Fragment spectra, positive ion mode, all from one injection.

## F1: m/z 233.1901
57.071 : 20 C4H9+
69.070 : 16 C5H9+
73.029 : 33
81.070 : 9 C6H9+
95.050 : 100 C6H7O+
95.086 : 8 C7H11+
96.053 : 10
107.085 : 6 C8H11+
109.065 : 22 C7H9O+
119.085 : 11 C9H11+
125.132 : 12 C9H17+
151.112 : 6 C10H15O+ (C6H10 lost)
159.117 : 10 C12H15+ (C4H10O lost)
179.106 : 12
188.091 : 9
215.178 : 9
217.767 : 16
233.190 : 56 C16H25O+ (precursor)
Assignment: The ion is C16H25O+. Estimated probability 1.00. Elutes at 6.0 min.

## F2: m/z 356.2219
57.071 : 3 C4H9+
60.045 : 5 C2H6NO+
74.097 : 20 C4H12N+
90.977 : 5
109.101 : 4 C8H13+
131.085 : 8 C10H11+
145.101 : 7 C11H13+
147.081 : 5 C10H11O+
159.117 : 6 C12H15+
171.117 : 5 C13H15+
197.132 : 6 C15H17+
253.194 : 13
297.184 : 4
299.199 : 8
314.212 : 24 C20H28NO2+ (C2H2O lost)
315.196 : 8 C20H27O3+ (C2H3N lost)
339.195 : 12 C22H27O3+ (NH3 lost)
356.222 : 100 C22H30NO3+ (precursor)
Assignment: The ion is C22H30NO3+. Estimated probability 0.98. Elutes at 5.4 min.

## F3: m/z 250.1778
57.071 : 6 C4H9+
59.050 : 8 C3H7O+
67.055 : 6 C5H7+
69.070 : 5 C5H9+
81.070 : 12 C6H9+
83.086 : 5 C6H11+
95.086 : 12 C7H11+
104.107 : 9 C5H14NO+
107.086 : 5 C8H11+
119.085 : 4 C9H11+
121.102 : 6 C9H13+
133.101 : 5 C10H13+
155.085 : 5
191.179 : 9
193.122 : 5
209.132 : 5
225.200 : 5
250.177 : 100 C13H25NNaO2+ (precursor)
Assignment: The ion is C13H25NNaO2+. This ion alone may not settle the call. Estimated probability 0.96. Elutes at 6.2 min.

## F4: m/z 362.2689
60.045 : 16 C2H6NO+
74.097 : 31 C4H12N+
81.071 : 27 C6H9+
86.061 : 46 C4H8NO+
95.086 : 67 C7H11+
107.086 : 20 C8H11+
109.102 : 78 C8H13+
121.102 : 21 C9H13+
123.117 : 100 C9H15+
135.117 : 67 C10H15+
147.117 : 32 C11H15+
149.132 : 59 C11H17+
161.132 : 19 C12H17+
175.148 : 19 C13H19+
193.122 : 58 C12H17O2+
257.226 : 60 C19H29+
303.231 : 33 C20H31O2+ (C2H5NO lost)
362.269 : 21 C22H36NO3+ (precursor)
Assignment: Likely formula C22H35NO3 ([M+H]+, ion C22H36NO3+). Estimated probability 0.81. Elutes at 7.0 min.

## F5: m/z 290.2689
56.050 : 13 C3H6N+
57.071 : 10 C4H9+
58.066 : 10 C3H8N+
60.045 : 3 C2H6NO+
68.050 : 1
71.086 : 6 C5H11+
74.061 : 17 C3H8NO+
85.102 : 2
86.061 : 3 C4H8NO+
88.076 : 21 C4H10NO+
104.071 : 2
118.086 : 8 C5H12NO2+
122.081 : 13 C4H12NO3+
242.248 : 65 C15H32NO+ (CH4O2 lost)
243.251 : 12
244.254 : 1
272.258 : 3 C16H34NO2+ (H2O lost)
290.269 : 100 C16H36NO3+ (precursor)
Assignment: Likely formula C16H35NO3 ([M+H]+, ion C16H36NO3+). Class: Organonitrogen compounds. Estimated probability 0.90. Elutes at 7.0 min.
Possible structures for C16H35NO3 [M+H]+ (probability): N,N-bis(2-hydroxyethyl)dodecan-1-amine oxide, CCCCCCCCCCCC[N+]([O-])(CCO)CCO (49%) | something else (51%)

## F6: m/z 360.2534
60.045 : 28 C2H6NO+
74.097 : 11 C4H12N+
109.102 : 13 C8H13+
114.092 : 11 C6H12NO+
121.101 : 8 C9H13+
133.101 : 33 C10H13+
147.117 : 34 C11H15+
159.117 : 10 C12H15+
173.133 : 36 C13H17+
193.122 : 49 C12H17O2+
199.148 : 18 C15H19+
245.153 : 10
255.211 : 70 C19H27+
256.214 : 15
301.216 : 100 C20H29O2+ (C2H5NO lost)
302.220 : 27
314.245 : 8
360.253 : 23 C22H34NO3+ (precursor)
Assignment: Likely formula C22H33NO3 ([M+H]+, ion C22H34NO3+). Class: Prenol lipids. Estimated probability 0.97. Elutes at 6.2 min.

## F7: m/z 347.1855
74.097 : 25
75.044 : 8 C3H7O2+
95.086 : 9 C7H11+
107.086 : 13 C8H11+
186.104 : 21 C13H14O+•
187.075 : 91 C12H11O2+
188.079 : 18
199.076 : 7 C13H11O2+
219.101 : 68 C13H15O3+
219.761 : 11
220.105 : 11
269.154 : 17 C18H21O2+ (C2H6O3 lost)
301.179 : 7
303.195 : 13 C19H27O3+ (CO2 lost)
315.159 : 100 C19H23O4+ (CH4O lost)
316.163 : 26
329.173 : 13
347.184 : 54 C20H27O5+ (precursor)
Assignment: Likely formula C20H26O5 ([M+H]+, ion C20H27O5+). Estimated probability 0.92. Elutes at 6.5 min.
Possible structures for C20H26O5 [M+H]+ (probability): COC(=O)C1(C)CCCC2(C)c3cc(OC)c(C(=O)O)cc3CCC12 (16%) | COC(=O)c1cc(O)cc2c1CCC1C(C)(C(=O)OC)CCCC21C (8%) | COC(=O)c1cc2c(cc1O)C1(C)CCCC(C)(C(=O)OC)C1CC2 (7%) | COC(=O)c1cc2c(cc1OC)C1CCCC(C)(C(=O)OC)C1CC2 (5%) | something else (64%)

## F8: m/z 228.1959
55.055 : 26 C4H7+
57.071 : 8 C4H9+
67.055 : 31 C5H7+
69.071 : 22 C5H9+
71.050 : 7 C4H7O+
81.070 : 46 C6H9+
83.086 : 48 C6H11+
93.070 : 13 C7H9+
95.086 : 100 C7H11+
96.090 : 8
97.065 : 7 C6H9O+
97.102 : 23 C7H13+
109.101 : 50 C8H13+
119.086 : 10 C9H11+
123.117 : 9 C9H15+
133.101 : 14 C10H13+ (C3H13NO2 lost)
175.148 : 28 C13H19+ (2 H2O + NH3 lost)
193.159 : 11 C13H21O+ (H2O + NH3 lost)
Assignment: The ion is C13H26NO2+. Estimated probability 1.00. Elutes at 6.1 min.

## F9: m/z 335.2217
67.055 : 33 C5H7+
74.097 : 22
81.070 : 44 C6H9+
93.070 : 27 C7H9+
95.086 : 38 C7H11+
100.113 : 33
107.086 : 51 C8H11+
109.102 : 35 C8H13+
133.101 : 42 C10H13+
135.117 : 100 C10H15+
149.096 : 21 C10H13O+
151.112 : 39 C10H15O+
165.127 : 21 C11H17O+
167.107 : 64 C10H15O2+
219.066 : 21
243.210 : 21 C18H27+ (C2H4O4 lost)
271.206 : 58 C19H27O+ (CH2O2 + H2O lost)
294.242 : 19
Assignment: Likely formula C20H30O4 ([M+H]+, ion C20H31O4+). Estimated probability 0.92. Elutes at 6.6 min.
Possible structures for C20H30O4 [M+H]+ (probability): CC1(C(=O)O)CCCC2(C)C3CCC4CC3(CCC12)CC4C(=O)O (8%) | CC(C)C1=CC23CCC4C(C)(C(=O)O)CCCC4(C)C2CC1OO3 (4%) | something else (88%)

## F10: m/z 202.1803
57.034 : 6 C3H5O+
57.071 : 14 C4H9+
62.061 : 15 C2H8NO+
71.086 : 12 C5H11+
72.045 : 17 C3H6NO+
73.029 : 6 C3H5O2+
90.055 : 3
105.070 : 5 C8H9+ (C3H15NO2 lost)
113.964 : 4
139.982 : 4
156.175 : 11 C10H22N+ (CH2O2 lost)
159.117 : 5
174.185 : 100 C10H24NO+ (CO lost)
175.189 : 14
180.013 : 4
184.169 : 37 C11H22NO+ (H2O lost)
185.173 : 3
202.180 : 18 C11H24NO2+ (precursor)
Assignment: Likely formula C11H23NO2 ([M+H]+, ion C11H24NO2+). Class: Carboxylic acids and derivatives. Estimated probability 0.97. Elutes at 6.0 min.
Possible structures for C11H23NO2 [M+H]+ (probability): CCCCCCCCN(C=O)CCO (in silico) (19%) | something else (81%)

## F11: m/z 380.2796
57.071 : 10 C4H9+
60.045 : 2
74.097 : 100 C4H12N+
75.100 : 4
107.086 : 3
125.081 : 2
143.070 : 2
149.023 : 14 C8H5O3+
190.179 : 3
193.049 : 48 C10H9O4+
215.180 : 4 C16H23+
Assignment: The ion is C22H38NO4+. Estimated probability 0.99. Elutes at 5.6 min.

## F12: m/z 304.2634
81.070 : 24 C6H9+
90.977 : 26
95.086 : 47 C7H11+
107.086 : 46 C8H11+
109.101 : 20 C8H13+
119.086 : 9 C9H11+
121.101 : 61 C9H13+
135.116 : 14 C10H15+
137.132 : 26 C10H17+
147.116 : 10 C11H15+
149.132 : 14 C11H17+
163.148 : 11 C12H19+
191.178 : 9
217.895 : 9
217.921 : 25
245.226 : 100 C18H29+ (C2H5NO lost)
246.230 : 27
304.264 : 37 C20H34NO+ (precursor)
Assignment: The ion is C20H34NO+. Estimated probability 0.99. Elutes at 7.1 min.

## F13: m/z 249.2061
55.055 : 4 C4H7+
57.034 : 5 C3H5O+
57.071 : 13 C4H9+
59.050 : 100 C3H7O+
67.055 : 5 C5H7+
81.071 : 7 C6H9+
95.086 : 5 C7H11+
98.994 : 4
100.928 : 4
104.108 : 7
105.070 : 6 C8H9+
107.085 : 5 C8H11+
109.102 : 7 C8H13+
121.101 : 5 C9H13+
133.102 : 5 C10H13+
147.117 : 8 C11H15+
191.180 : 12
211.187 : 4
Assignment: Likely formula C13H28O4 ([M+H]+, ion C13H29O4+). Class: Organooxygen compounds. Estimated probability 0.94. Elutes at 5.5 min.
Possible structures for C13H28O4 [M+H]+ (probability): 2-[2-(2-butoxypropoxy)propoxy]propan-1-ol, CCCCOC(C)COC(C)COC(C)CO (6%) | 3-[3-(3-butoxypropoxy)propoxy]propan-1-ol, CCCCOCCCOCCCOCCCO (6%) | something else (88%)

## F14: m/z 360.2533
60.045 : 23 C2H6NO+
74.097 : 14 C4H12N+
105.070 : 9 C8H9+
109.102 : 14 C8H13+
121.102 : 10 C9H13+
123.117 : 10 C9H15+
133.101 : 39 C10H13+
147.117 : 43 C11H15+
159.117 : 8 C12H15+
173.132 : 40 C13H17+
193.122 : 52 C12H17O2+
199.148 : 20 C15H19+
245.154 : 12 C16H21O2+
255.211 : 71 C19H27+
256.214 : 15
301.216 : 100 C20H29O2+ (C2H5NO lost)
302.219 : 25
360.253 : 22 C22H34NO3+ (precursor)
Assignment: Likely formula C22H33NO3 ([M+H]+, ion C22H34NO3+). Class: Prenol lipids. Estimated probability 0.97. Elutes at 5.7 min.

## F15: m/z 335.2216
81.070 : 8 C6H9+
107.086 : 11 C8H11+
109.101 : 10 C8H13+
125.096 : 32 C8H13O+
133.101 : 9 C10H13+
135.117 : 12 C10H15+
147.117 : 9 C11H15+
149.096 : 9 C10H13O+
151.112 : 10 C10H15O+
159.117 : 12 C12H15+
161.133 : 15 C12H17+
165.127 : 19 C11H17O+
197.132 : 9
243.211 : 17 C18H27+ (C2H4O4 lost)
253.194 : 19
271.205 : 100 C19H27O+ (CH2O2 + H2O lost)
272.208 : 23
299.200 : 9
Assignment: Likely formula C20H30O4 ([M+H]+, ion C20H31O4+). Estimated probability 0.89. Elutes at 7.1 min.
Possible structures for C20H30O4 [M+H]+ (probability): CC(C)C1(O)C=C2C(=O)CC3C(C)(C(=O)O)CCCC3(C)C2CC1 (22%) | 8alpha-8-Hydroxy-12-oxo-13-abieten-18-oic acid, CC(C)C1=CC2(O)CCC3C(C)(C(=O)O)CCCC3(C)C2CC1=O (8%) | C=CC1(C)CC(O)C2(CCC3C(C)(C(=O)O)CCCC3(C)C2=O)C1 (8%) | CC1C(=O)C23CCC4C(C)(C(=O)O)CCCC4(C)C2(O)CCC1C3 (5%) | CC(C)C1=CC2C(=O)CC3C(C)(C(=O)O)CCCC3(C)C2(O)CC1 (4%) | something else (53%)

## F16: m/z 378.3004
57.071 : 11 C4H9+
74.097 : 100 C4H12N+
75.100 : 3
77.907 : 2
89.060 : 3
93.070 : 3
218.085 : 11
303.343 : 2
Assignment: The ion is C23H40NO3+. Estimated probability 0.99. Elutes at 6.4 min.

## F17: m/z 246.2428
57.071 : 5 C4H9+
59.050 : 1 C3H7O+
70.066 : 6
71.086 : 2 C5H11+
85.101 : 2 C6H13+
88.076 : 16
89.079 : 1
102.092 : 4
106.087 : 11
121.101 : 1 C9H13+
124.087 : 4
133.101 : 1
202.217 : 2 C12H28NO+ (C2H4O lost)
222.798 : 1
224.927 : 1
228.232 : 8 C14H30NO+ (H2O lost)
229.236 : 2
246.243 : 100 C14H32NO2+ (precursor)
Assignment: The ion is C14H32NO2+. Estimated probability 1.00. Elutes at 5.4 min.

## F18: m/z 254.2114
55.055 : 13 C4H7+
57.034 : 10 C3H5O+
67.055 : 52 C5H7+
69.071 : 23 C5H9+
79.055 : 11 C6H7+
81.070 : 59 C6H9+
83.086 : 20 C6H11+
93.070 : 19 C7H9+
95.086 : 100 C7H11+
97.101 : 10 C7H13+
107.086 : 20 C8H11+
109.101 : 63 C8H13+
119.086 : 8 C9H11+
121.101 : 28 C9H13+
123.117 : 13 C9H15+
135.117 : 24 C10H15+
140.068 : 9
173.132 : 10 C13H17+ (C2H11NO2 lost)
Assignment: The ion is C15H28NO2+. Estimated probability 1.00. Elutes at 7.3 min.

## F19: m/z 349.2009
74.097 : 26
81.070 : 24 C6H9+
93.070 : 26 C7H9+
95.086 : 23 C7H11+
105.070 : 20 C8H9+
107.086 : 35 C8H11+
109.102 : 26 C8H13+
121.101 : 21 C9H13+
133.101 : 21 C10H13+
135.117 : 37 C10H15+
145.101 : 21 C11H13+
159.116 : 20 C12H15+
167.107 : 30 C10H15O2+
175.112 : 100 C12H15O+
227.142 : 27 C16H19O+
271.205 : 24
287.200 : 21
291.158 : 26
Assignment: Likely formula C20H28O5 ([M+H]+, ion C20H29O5+). Estimated probability 0.91. Elutes at 6.7 min.

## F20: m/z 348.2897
60.045 : 13 C2H6NO+
69.071 : 6 C5H9+
74.097 : 9 C4H12N+
81.070 : 15 C6H9+
93.070 : 7 C7H9+
95.086 : 25 C7H11+
107.086 : 13 C8H11+
109.102 : 19 C8H13+
121.101 : 13 C9H13+
123.117 : 9 C9H15+
135.117 : 13 C10H15+
137.132 : 12 C10H17+
147.117 : 8 C11H15+
149.133 : 12 C11H17+
159.117 : 6 C12H15+
175.112 : 7 C12H15O+
191.179 : 100 C14H23+
192.183 : 15
Assignment: The ion is C22H38NO2+. Estimated probability 0.96. Elutes at 6.8 min.

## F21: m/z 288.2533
57.071 : 13 C4H9+
71.086 : 8 C5H11+
81.070 : 8 C6H9+
88.076 : 7 C4H10NO+
90.977 : 19
95.086 : 14 C7H11+
102.055 : 42 C4H8NO2+
107.086 : 21 C8H11+
109.101 : 8 C8H13+
116.071 : 100 C5H10NO2+
123.117 : 7 C9H15+
133.102 : 21 C10H13+
135.117 : 10 C10H15+
151.112 : 32 C10H15O+
191.179 : 53 C14H23+ (C2H11NO3 lost)
192.182 : 8
242.248 : 17 C15H32NO+ (CH2O2 lost)
288.253 : 76 C16H34NO3+ (precursor)
Assignment: Likely formula C16H33NO3 ([M+H]+, ion C16H34NO3+). Estimated probability 0.79. Elutes at 7.2 min.
Possible structures for C16H33NO3 [M+H]+ (probability): 2-(dodecylamino)-3-hydroxybutanoic acid, CCCCCCCCCCCCNC(C(=O)O)C(C)O (48%) | CCCCCCCCCCCCCNC(CO)C(=O)O (5%) | something else (47%)

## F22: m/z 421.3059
57.071 : 10 C4H9+
74.097 : 100 C4H12N+
80.948 : 5
83.050 : 12 C5H7O+
86.061 : 24 C4H8NO+
89.060 : 6
90.977 : 10
109.102 : 6 C8H13+
121.101 : 5 C9H13+
149.132 : 5 C11H17+
177.163 : 7 C13H21+
179.107 : 5 C11H15O2+
189.162 : 5
191.179 : 10
259.206 : 6 C18H27O+
303.231 : 42 C20H31O2+
304.234 : 13
421.306 : 72 C24H41N2O4+ (precursor)
Assignment: The ion is C24H41N2O4+. This ion alone may not settle the call. Estimated probability 0.97. Elutes at 7.5 min.

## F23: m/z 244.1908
57.071 : 24 C4H9+
67.055 : 12 C5H7+
69.070 : 13 C5H9+
70.066 : 13 C4H8N+
81.070 : 25 C6H9+
83.086 : 28 C6H11+
88.077 : 31 C4H10NO+
95.086 : 18 C7H11+
97.101 : 17 C7H13+
106.086 : 19 C4H12NO2+
107.086 : 18 C8H11+
121.102 : 15 C9H13+
124.087 : 29
163.148 : 30 C12H19+ (CH7NO3 lost)
180.175 : 50 C12H22N+ (CH2O2 + H2O lost)
226.180 : 100 C13H24NO2+ (H2O lost)
227.183 : 14
228.232 : 18
Assignment: Likely formula C13H25NO3 ([M+H]+, ion C13H26NO3+). Class: Fatty Acyls. Estimated probability 0.93. Elutes at 5.5 min.
Possible structures for C13H25NO3 [M+H]+ (probability): 13-amino-13-oxotridecanoic acid, NC(=O)CCCCCCCCCCCC(=O)O (in silico) (21%) | something else (79%)

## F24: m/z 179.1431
67.055 : 17 C5H7+
70.942 : 16
81.070 : 21 C6H9+ (C6H10O lost)
83.086 : 53 C6H11+ (C6H8O lost)
95.050 : 44 C6H7O+ (C6H12 lost)
95.086 : 20 C7H11+ (C5H8O lost)
100.113 : 47
109.065 : 31 C7H9O+ (C5H10 lost)
111.969 : 37
121.101 : 31 C9H13+ (C3H6O lost)
123.081 : 23 C8H11O+ (C4H8 lost)
129.979 : 21
133.101 : 15 C10H13+ (C2H6O lost)
139.982 : 26
155.975 : 16
157.993 : 29
174.985 : 31
179.143 : 100 C12H19O+ (precursor)
Assignment: The ion is C12H19O+. Estimated probability 1.00. Elutes at 7.1 min.

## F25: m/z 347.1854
74.097 : 28
75.045 : 73 C3H7O2+
81.070 : 20 C6H9+
93.070 : 15 C7H9+
95.086 : 23 C7H11+
105.070 : 19 C8H9+
107.086 : 37 C8H11+
109.101 : 25 C8H13+
133.101 : 100 C10H13+
147.080 : 21 C10H11O+
151.112 : 25 C10H15O+
172.088 : 26 C12H12O+•
173.096 : 29 C12H13O+
267.174 : 57 C19H23O+ (CH4O4 lost)
268.178 : 17
269.153 : 28
301.179 : 19
313.179 : 49
Assignment: Best ion formula, uncertain: C20H27O5+. Estimated probability 0.78. Elutes at 7.0 min.

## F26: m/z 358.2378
60.045 : 16 C2H6NO+
107.086 : 17 C8H11+
121.101 : 15 C9H13+
131.085 : 14 C10H11+
133.101 : 30 C10H13+
147.117 : 26 C11H15+
155.086 : 20 C12H11+
173.132 : 22 C13H17+
193.122 : 34 C12H17O2+
197.132 : 18 C15H17+
211.148 : 100 C16H19+
212.152 : 21
253.195 : 56 C19H25+
255.211 : 45 C19H27+
257.153 : 25 C17H21O2+
299.200 : 27 C20H27O2+ (C2H5NO lost)
301.216 : 51 C20H29O2+ (C2H3NO lost)
358.238 : 86 C22H32NO3+ (precursor)
Assignment: The ion is C22H32NO3+. Class: Prenol lipids. Estimated probability 0.99. Elutes at 5.7 min.

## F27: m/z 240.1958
55.055 : 13 C4H7+
57.034 : 8 C3H5O+
67.055 : 30 C5H7+
69.070 : 18 C5H9+
79.055 : 15 C6H7+
81.070 : 52 C6H9+
83.086 : 16 C6H11+
93.070 : 14 C7H9+
95.086 : 100 C7H11+
96.089 : 10
97.102 : 8 C7H13+
105.070 : 8 C8H9+
107.086 : 15 C8H11+
109.101 : 28 C8H13+
121.101 : 24 C9H13+
131.085 : 9 C10H11+
135.117 : 9 C10H15+
187.148 : 9 C14H19+ (2 H2O + NH3 lost)
Assignment: The ion is C14H26NO2+. Estimated probability 0.99. Elutes at 6.5 min.

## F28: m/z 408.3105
57.071 : 8 C4H9+
74.097 : 100 C4H12N+
75.100 : 5
217.195 : 2
Assignment: The ion is C24H42NO4+. Estimated probability 0.95. Elutes at 7.6 min.

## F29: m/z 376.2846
54.056 : 2
57.070 : 10 C4H9+
62.982 : 3
74.097 : 100 C4H12N+
75.100 : 5
89.121 : 3
114.072 : 7
159.961 : 3
230.191 : 4 C16H24N+
236.020 : 3
247.993 : 2
259.206 : 4
260.202 : 18
Assignment: The ion is C23H38NO3+. Estimated probability 0.97. Elutes at 7.4 min.

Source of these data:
Source given for the study: environmental samples
Acquired on: Q Exactive HF
Preparation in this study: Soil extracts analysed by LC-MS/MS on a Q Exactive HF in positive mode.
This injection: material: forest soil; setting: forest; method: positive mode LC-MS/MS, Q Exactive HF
Project: Tuebingen Forest Soil Meta-Metabolome
